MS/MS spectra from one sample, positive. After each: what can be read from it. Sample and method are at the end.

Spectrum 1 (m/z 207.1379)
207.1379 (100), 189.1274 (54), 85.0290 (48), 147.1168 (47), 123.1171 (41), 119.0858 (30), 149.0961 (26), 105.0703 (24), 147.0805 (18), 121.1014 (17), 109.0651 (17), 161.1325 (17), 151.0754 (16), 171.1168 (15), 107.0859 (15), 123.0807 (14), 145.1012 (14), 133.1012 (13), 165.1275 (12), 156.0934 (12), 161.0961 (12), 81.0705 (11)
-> Ion formula C13H19O2+; adduct and structure open. RT 7.4 min.
Peaks:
- 81.0705 C6H9+
- 85.0290 C4H5O2+
- 105.0703 C8H9+
- 107.0859 C8H11+
- 109.0651 C7H9O+
- 119.0858 C9H11+
- 121.1014 C9H13+
- 123.0807 C8H11O+
- 123.1171 C9H15+
- 133.1012 C10H13+
- 145.1012 C11H13+
- 147.0805 C10H11O+
- 147.1168 C11H15+
- 149.0961 C10H13O+
- 151.0754 C9H11O2+
- 156.0934 C12H12+•
- 161.0961 C11H13O+
- 161.1325 C12H17+
- 165.1275 C11H17O+
- 171.1168 C13H15+
- 189.1274 C13H17O+
- 207.1379 C13H19O2+ (precursor)

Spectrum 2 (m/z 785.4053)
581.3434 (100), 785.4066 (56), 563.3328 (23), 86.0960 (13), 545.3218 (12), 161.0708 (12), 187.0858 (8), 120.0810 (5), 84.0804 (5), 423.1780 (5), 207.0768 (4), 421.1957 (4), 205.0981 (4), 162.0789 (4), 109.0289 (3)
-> No confident match or formula. RT 7.4 min.

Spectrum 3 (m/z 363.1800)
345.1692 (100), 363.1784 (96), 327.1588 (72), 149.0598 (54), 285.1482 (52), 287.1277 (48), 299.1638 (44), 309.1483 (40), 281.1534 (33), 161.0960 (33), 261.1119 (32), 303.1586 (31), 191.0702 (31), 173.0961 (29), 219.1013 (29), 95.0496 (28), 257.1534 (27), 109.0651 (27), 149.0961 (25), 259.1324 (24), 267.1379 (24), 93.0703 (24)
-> No annotation. RT 7.4 min.

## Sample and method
Study organism: Lingulodinium
MS platform: Q Exactive
Preparation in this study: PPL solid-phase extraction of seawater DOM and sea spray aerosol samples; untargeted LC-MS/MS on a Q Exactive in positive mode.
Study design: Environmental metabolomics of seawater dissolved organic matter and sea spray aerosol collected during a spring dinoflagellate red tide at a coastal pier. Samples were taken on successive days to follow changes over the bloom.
Run details: method: positive mode; material: seawater dissolved organic matter (PPL extracted); setting: coastal pier, red tide bloom
Dataset: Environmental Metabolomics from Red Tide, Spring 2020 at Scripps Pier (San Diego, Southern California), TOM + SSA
